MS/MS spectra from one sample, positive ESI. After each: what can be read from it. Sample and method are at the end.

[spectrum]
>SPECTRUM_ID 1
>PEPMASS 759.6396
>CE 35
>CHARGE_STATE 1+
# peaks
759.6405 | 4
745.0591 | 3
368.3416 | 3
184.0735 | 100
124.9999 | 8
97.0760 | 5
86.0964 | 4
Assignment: [M+H]+ of SM 38:1;O2, C43H87N2O6P (rule-based lipid annotation). Only the total of carbons and double bonds is known. tR 491 s.
Peak assignments: 759.6405 precursor; 184.0735 C5H15NO4P+; 124.9999 C2H6O4P+; 97.0760 C5H9N2+; 86.0964 C5H12N+

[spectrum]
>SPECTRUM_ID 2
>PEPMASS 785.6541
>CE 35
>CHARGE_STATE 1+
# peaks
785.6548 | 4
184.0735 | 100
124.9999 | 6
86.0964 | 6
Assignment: [M+H]+ of SM 40:2;O2, C45H89N2O6P. tR 493 s.
Peak assignments: 785.6548 precursor; 184.0735 C5H15NO4P+; 124.9999 C2H6O4P+; 86.0964 C5H12N+

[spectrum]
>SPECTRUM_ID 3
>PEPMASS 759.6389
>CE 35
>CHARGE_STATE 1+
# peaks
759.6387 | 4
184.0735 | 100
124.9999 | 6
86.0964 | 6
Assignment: C43H88N2O6P+; most likely C43H87N2O6P as [M+H]+. No structure assigned. Class: Sphingolipids. tR 494 s.
Peak assignments: 759.6387 precursor; 184.0735 C5H15NO4P+; 124.9999 C2H6O4P+; 86.0964 C5H12N+

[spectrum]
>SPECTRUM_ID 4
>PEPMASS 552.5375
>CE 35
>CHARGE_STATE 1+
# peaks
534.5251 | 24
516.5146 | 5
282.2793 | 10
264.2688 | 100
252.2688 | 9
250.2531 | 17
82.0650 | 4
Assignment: Level 3: Cer 18:1;O2/17:0 | C35H69NO3 | [M+H]+. tR 494 s.
Peak assignments: 534.5251 C35H68NO2+; 516.5146 C35H66NO+; 282.2793 C18H36NO+; 264.2688 C18H34N+; 252.2688 C17H34N+; 250.2531 C17H32N+; 82.0650 C5H8N+

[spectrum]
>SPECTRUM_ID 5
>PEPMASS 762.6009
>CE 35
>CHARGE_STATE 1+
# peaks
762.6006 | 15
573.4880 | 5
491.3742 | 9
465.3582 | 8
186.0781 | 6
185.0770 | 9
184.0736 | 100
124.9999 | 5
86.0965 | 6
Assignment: phosphatidylcholine; PC 34:0; C42H84NO8P; [M+H]+. tR 496 s.
Peak assignments: 762.6006 precursor; 184.0736 C5H15NO4P+; 124.9999 C2H6O4P+; 86.0965 C5H12N+

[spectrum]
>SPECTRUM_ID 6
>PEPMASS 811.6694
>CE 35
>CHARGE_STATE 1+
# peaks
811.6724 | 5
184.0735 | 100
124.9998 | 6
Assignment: C47H92N2O6P+; most likely C47H91N2O6P as [M+H]+. No structure assigned. Class: Sphingolipids. tR 496 s.
Peak assignments: 811.6724 precursor; 184.0735 C5H15NO4P+; 124.9998 C2H6O4P+

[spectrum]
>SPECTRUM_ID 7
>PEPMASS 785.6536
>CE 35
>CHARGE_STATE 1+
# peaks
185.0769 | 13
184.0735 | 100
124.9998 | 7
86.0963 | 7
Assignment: SM 40:2;O2, C45H89N2O6P, [M+H]+; sphingomyelin by its class-specific fragments. Only the total of carbons and double bonds is known. tR 497 s.
Peak assignments: 184.0735 C5H15NO4P+; 124.9998 C2H6O4P+; 86.0963 C5H12N+

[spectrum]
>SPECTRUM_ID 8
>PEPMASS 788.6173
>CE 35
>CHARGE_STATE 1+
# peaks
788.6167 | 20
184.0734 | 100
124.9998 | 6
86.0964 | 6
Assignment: Lipid: PC 36:1 (C44H86NO8P, [M+H]+). tR 497 s.
Peak assignments: 788.6167 precursor; 184.0734 C5H15NO4P+; 124.9998 C2H6O4P+; 86.0964 C5H12N+

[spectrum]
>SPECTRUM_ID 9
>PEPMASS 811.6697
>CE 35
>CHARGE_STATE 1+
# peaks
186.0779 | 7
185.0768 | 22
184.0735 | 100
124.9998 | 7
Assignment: SM 42:3;O2, C47H91N2O6P, [M+H]+; sphingomyelin by its class-specific fragments. tR 498 s.
Peak assignments: 184.0735 C5H15NO4P+; 124.9998 C2H6O4P+

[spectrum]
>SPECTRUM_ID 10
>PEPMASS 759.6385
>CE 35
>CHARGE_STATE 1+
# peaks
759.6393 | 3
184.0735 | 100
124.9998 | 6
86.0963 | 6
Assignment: C43H88N2O6P+; most likely C43H87N2O6P as [M+H]+. No structure assigned. Class: Sphingolipids. tR 500 s.
Peak assignments: 759.6393 precursor; 184.0735 C5H15NO4P+; 124.9998 C2H6O4P+; 86.0963 C5H12N+

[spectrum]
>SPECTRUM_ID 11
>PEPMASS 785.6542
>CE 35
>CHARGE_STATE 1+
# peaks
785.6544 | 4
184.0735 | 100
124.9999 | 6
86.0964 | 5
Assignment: [M+H]+ of SM 40:2;O2, C45H89N2O6P. tR 500 s.
Peak assignments: 785.6544 precursor; 184.0735 C5H15NO4P+; 124.9999 C2H6O4P+; 86.0964 C5H12N+

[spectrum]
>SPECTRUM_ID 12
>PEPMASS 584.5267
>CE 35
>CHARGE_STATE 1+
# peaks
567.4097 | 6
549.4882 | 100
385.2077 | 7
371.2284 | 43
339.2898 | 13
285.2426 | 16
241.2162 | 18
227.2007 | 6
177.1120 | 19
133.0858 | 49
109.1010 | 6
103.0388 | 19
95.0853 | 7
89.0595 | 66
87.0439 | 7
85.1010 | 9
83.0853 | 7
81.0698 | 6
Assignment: C35H70NO5+; most likely C35H66O5 as [M+NH4]+. No structure assigned. Class: Glycerolipids. tR 500 s.
Peak assignments: 549.4882 C35H65O4+; 339.2898 C21H39O3+; 285.2426 C17H33O3+; 241.2162 C15H29O2+; 227.2007 C14H27O2+; 109.1010 C8H13+; 103.0388 C4H7O3+; 95.0853 C7H11+; 87.0439 C4H7O2+; 85.1010 C6H13+; 83.0853 C6H11+; 81.0698 C6H9+

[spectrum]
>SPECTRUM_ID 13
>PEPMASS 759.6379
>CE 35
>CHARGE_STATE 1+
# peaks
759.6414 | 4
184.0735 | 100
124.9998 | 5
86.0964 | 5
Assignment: C43H88N2O6P+; most likely C43H87N2O6P as [M+H]+. No structure assigned. Class: Sphingolipids. tR 503 s.
Peak assignments: 759.6414 precursor; 184.0735 C5H15NO4P+; 124.9998 C2H6O4P+; 86.0964 C5H12N+

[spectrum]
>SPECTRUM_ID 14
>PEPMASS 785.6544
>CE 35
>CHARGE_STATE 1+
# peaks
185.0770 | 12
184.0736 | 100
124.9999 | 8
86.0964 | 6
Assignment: [M+H]+ of SM 40:2;O2, C45H89N2O6P (rule-based lipid annotation). tR 506 s.
Peak assignments: 184.0736 C5H15NO4P+; 124.9999 C2H6O4P+; 86.0964 C5H12N+

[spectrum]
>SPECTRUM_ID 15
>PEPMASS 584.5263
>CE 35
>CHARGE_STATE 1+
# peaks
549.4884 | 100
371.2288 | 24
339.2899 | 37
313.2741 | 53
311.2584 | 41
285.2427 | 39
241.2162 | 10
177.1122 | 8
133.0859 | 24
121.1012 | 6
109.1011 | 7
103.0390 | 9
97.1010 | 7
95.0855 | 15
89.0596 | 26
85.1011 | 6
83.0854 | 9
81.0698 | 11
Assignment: Fragments are those of a diacylglycerol. Mass fits DG 32:1, C35H66O5, as [M+NH4]+. tR 507 s.
Peak assignments: 549.4884 C35H65O4+; 339.2899 C21H39O3+; 313.2741 C19H37O3+; 311.2584 C19H35O3+; 285.2427 C17H33O3+; 241.2162 C15H29O2+; 121.1012 C9H13+; 109.1011 C8H13+; 103.0390 C4H7O3+; 97.1010 C7H13+; 95.0855 C7H11+; 85.1011 C6H13+; 83.0854 C6H11+; 81.0698 C6H9+

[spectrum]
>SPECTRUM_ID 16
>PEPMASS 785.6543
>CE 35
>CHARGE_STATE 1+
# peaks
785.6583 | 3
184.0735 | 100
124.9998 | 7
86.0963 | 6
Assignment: [M+H]+ of SM 40:2;O2, C45H89N2O6P. tR 510 s.
Peak assignments: 785.6583 precursor; 184.0735 C5H15NO4P+; 124.9998 C2H6O4P+; 86.0963 C5H12N+

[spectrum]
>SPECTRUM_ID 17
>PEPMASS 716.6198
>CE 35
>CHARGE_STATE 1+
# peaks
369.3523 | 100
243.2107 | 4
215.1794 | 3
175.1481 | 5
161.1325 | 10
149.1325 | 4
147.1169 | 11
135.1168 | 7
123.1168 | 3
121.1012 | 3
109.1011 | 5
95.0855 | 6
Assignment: Formula only (level 4): C45H78O5, [M+NH4]+. tR 511 s.
Peak assignments: 369.3523 C27H45+; 243.2107 C18H27+; 175.1481 C13H19+; 161.1325 C12H17+; 149.1325 C11H17+; 147.1169 C11H15+; 135.1168 C10H15+; 109.1011 C8H13+; 95.0855 C7H11+

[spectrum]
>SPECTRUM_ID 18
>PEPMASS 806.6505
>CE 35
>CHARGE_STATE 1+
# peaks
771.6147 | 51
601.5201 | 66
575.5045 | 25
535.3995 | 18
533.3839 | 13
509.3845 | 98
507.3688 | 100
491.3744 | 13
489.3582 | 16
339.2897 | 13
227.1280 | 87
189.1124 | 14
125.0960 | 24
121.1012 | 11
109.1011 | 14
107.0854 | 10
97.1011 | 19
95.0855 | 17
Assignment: Tentative composition C48H88NO8+. tR 511 s.
Peak assignments: 771.6147 C48H83O7+; 601.5201 C39H69O4+; 575.5045 C37H67O4+; 535.3995 C32H55O6+; 533.3839 C32H53O6+; 509.3845 C30H53O6+; 507.3688 C30H51O6+; 491.3744 C30H51O5+; 489.3582 C30H49O5+; 339.2897 C21H39O3+; 227.1280 C12H19O4+; 189.1124 C9H17O4+; 125.0960 C8H13O+; 121.1012 C9H13+; 109.1011 C8H13+; 107.0854 C8H11+; 97.1011 C7H13+; 95.0855 C7H11+

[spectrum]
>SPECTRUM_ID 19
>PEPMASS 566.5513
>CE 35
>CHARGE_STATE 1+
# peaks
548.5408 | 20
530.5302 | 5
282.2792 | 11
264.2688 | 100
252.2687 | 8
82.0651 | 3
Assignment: Cer 18:1;O2/18:0, C36H71NO3, [M+H]+; ceramide by its class-specific fragments. Double-bond positions are not determined. tR 512 s.
Peak assignments: 548.5408 C36H70NO2+; 530.5302 C36H68NO+; 282.2792 C18H36NO+; 264.2688 C18H34N+; 252.2687 C17H34N+

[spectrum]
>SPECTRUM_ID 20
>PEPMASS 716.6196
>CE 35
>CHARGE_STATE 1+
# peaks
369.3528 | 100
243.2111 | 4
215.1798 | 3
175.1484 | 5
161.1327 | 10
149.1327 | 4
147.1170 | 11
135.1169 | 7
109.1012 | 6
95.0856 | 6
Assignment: Level 4: C45H78O5 | [M+NH4]+. tR 514 s.
Peak assignments: 369.3528 C27H45+; 243.2111 C18H27+; 175.1484 C13H19+; 161.1327 C12H17+; 149.1327 C11H17+; 147.1170 C11H15+; 135.1169 C10H15+; 109.1012 C8H13+; 95.0856 C7H11+

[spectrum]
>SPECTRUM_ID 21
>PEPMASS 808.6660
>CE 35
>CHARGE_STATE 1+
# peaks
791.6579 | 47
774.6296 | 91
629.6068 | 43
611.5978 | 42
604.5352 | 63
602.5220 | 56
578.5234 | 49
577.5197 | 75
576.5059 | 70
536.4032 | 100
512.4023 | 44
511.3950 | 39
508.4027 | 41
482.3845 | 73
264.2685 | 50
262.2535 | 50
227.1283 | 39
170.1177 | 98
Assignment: hexosylceramide; HexCer 42:3;O2; C48H89NO8; [M+H]+. Sum composition; the individual chains are not resolved. tR 514 s.
Peak assignments: 629.6068 C39H81O5+; 611.5978 C39H79O4+; 577.5197 C37H69O4+; 482.3845 C28H52NO5+; 264.2685 C18H34N+; 262.2535 C18H32N+; 227.1283 C12H19O4+; 170.1177 C9H16NO2+

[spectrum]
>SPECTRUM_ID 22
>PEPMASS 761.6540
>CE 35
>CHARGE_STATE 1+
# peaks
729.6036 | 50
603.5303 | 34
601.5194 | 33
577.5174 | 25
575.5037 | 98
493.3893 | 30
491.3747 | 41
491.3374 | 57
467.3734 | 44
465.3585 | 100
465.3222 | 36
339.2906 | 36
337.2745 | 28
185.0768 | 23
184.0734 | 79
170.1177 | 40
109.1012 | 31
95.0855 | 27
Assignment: Fragments are those of a sphingomyelin. Mass fits SM 38:0;O2, C43H89N2O6P, as [M+H]+. Only the total of carbons and double bonds is known. tR 514 s.
Peak assignments: 339.2906 C24H37N+•; 337.2745 C21H37O3+; 184.0734 C5H15NO4P+; 170.1177 C9H16NO2+; 109.1012 C8H13+; 95.0855 C7H11+

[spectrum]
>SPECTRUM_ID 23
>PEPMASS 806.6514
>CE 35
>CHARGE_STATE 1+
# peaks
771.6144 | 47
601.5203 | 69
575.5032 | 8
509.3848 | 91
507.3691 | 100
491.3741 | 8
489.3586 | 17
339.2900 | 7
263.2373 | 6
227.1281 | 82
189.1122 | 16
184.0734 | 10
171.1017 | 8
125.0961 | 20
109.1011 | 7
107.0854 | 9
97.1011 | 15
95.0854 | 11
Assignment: Tentative composition C48H88NO8+. tR 514 s.
Peak assignments: 771.6144 C48H83O7+; 601.5203 C39H69O4+; 575.5032 C37H67O4+; 509.3848 C30H53O6+; 507.3691 C30H51O6+; 491.3741 C30H51O5+; 489.3586 C30H49O5+; 339.2900 C21H39O3+; 263.2373 C18H31O+; 227.1281 C12H19O4+; 189.1122 C9H17O4+; 184.0734 C9H12O4+•; 171.1017 C9H15O3+; 125.0961 C8H13O+; 109.1011 C8H13+; 107.0854 C8H11+; 97.1011 C7H13+; 95.0854 C7H11+

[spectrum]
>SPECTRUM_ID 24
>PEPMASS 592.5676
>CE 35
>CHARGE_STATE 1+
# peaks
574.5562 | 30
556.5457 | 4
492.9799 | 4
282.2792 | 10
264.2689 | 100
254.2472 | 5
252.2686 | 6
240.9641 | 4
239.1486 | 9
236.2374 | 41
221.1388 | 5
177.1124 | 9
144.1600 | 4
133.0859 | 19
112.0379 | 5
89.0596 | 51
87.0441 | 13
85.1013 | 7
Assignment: ceramide; Cer 38:2;O2; C38H73NO3; [M+H]+. tR 515 s.
Peak assignments: 574.5562 C38H72NO2+; 556.5457 C38H70NO+; 282.2792 C18H36NO+; 264.2689 C18H34N+; 254.2472 C16H32NO+; 252.2686 C17H34N+; 236.2374 C16H30N+; 87.0441 C4H7O2+; 85.1013 C6H13+

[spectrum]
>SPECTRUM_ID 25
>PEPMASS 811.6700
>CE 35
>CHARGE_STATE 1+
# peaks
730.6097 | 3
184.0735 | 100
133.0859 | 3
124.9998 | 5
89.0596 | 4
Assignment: Lipid: SM 42:3;O2 (C47H91N2O6P, [M+H]+). Sum composition; the individual chains are not resolved. tR 515 s.
Peak assignments: 184.0735 C5H15NO4P+; 124.9998 C2H6O4P+

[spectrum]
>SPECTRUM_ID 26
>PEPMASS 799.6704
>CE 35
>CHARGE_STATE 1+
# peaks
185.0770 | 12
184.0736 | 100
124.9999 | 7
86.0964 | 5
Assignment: [M+H]+ of SM 41:2;O2, C46H91N2O6P. tR 517 s.
Peak assignments: 184.0736 C5H15NO4P+; 124.9999 C2H6O4P+; 86.0964 C5H12N+

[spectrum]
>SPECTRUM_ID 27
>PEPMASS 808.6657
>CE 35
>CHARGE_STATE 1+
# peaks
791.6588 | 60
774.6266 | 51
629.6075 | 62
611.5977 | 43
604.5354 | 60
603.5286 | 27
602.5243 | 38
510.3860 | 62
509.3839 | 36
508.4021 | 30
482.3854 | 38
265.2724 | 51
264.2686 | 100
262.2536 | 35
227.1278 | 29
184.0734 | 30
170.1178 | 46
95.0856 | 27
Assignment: [M+H]+ of HexCer 42:3;O2, C48H89NO8 (rule-based lipid annotation). Only the total of carbons and double bonds is known. tR 518 s.
Peak assignments: 774.6266 C47H84NO7+; 629.6075 C39H81O5+; 611.5977 C39H79O4+; 602.5243 C39H70O4+•; 509.3839 C30H53O6+; 482.3854 C28H52NO5+; 264.2686 C18H34N+; 262.2536 C18H32N+; 227.1278 C12H19O4+; 170.1178 C9H16NO2+; 95.0856 C7H11+

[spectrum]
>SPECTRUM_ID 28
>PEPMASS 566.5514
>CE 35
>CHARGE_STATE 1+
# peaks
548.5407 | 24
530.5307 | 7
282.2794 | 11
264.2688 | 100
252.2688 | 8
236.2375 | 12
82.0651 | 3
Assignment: Fragments are those of a ceramide. Mass fits Cer 18:1;O2/18:0, C36H71NO3, as [M+H]+. Double-bond positions are not determined. tR 519 s.
Peak assignments: 548.5407 C36H70NO2+; 530.5307 C36H68NO+; 282.2794 C18H36NO+; 264.2688 C18H34N+; 252.2688 C17H34N+; 236.2375 C16H30N+

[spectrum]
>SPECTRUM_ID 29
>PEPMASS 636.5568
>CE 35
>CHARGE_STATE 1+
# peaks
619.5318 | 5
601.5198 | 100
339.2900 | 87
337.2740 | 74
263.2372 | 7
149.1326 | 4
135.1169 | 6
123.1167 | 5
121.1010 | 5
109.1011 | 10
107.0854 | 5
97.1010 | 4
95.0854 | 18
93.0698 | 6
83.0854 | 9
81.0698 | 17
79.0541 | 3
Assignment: DG 18:1_18:2, C39H70O5, [M+NH4]+; diacylglycerol by its class-specific fragments. tR 520 s.
Peak assignments: 601.5198 C39H69O4+; 339.2900 C21H39O3+; 337.2740 C21H37O3+; 263.2372 C18H31O+; 135.1169 C10H15+; 123.1167 C9H15+; 121.1010 C9H13+; 109.1011 C8H13+; 107.0854 C8H11+; 97.1010 C7H13+; 95.0854 C7H11+; 93.0698 C7H9+; 83.0854 C6H11+; 81.0698 C6H9+

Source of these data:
Species: Homo sapiens
Mass spectrometer: Obitrap ID-X Tribrid
Study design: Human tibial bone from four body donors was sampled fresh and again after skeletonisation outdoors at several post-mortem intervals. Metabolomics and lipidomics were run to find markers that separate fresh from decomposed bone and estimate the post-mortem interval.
Material: tibial bone
Method: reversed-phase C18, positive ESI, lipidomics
Clinical group: deceased body donor
Decomposition stage: Fresh
Time: 2-10 days (fresh, pre-placement)
Dataset: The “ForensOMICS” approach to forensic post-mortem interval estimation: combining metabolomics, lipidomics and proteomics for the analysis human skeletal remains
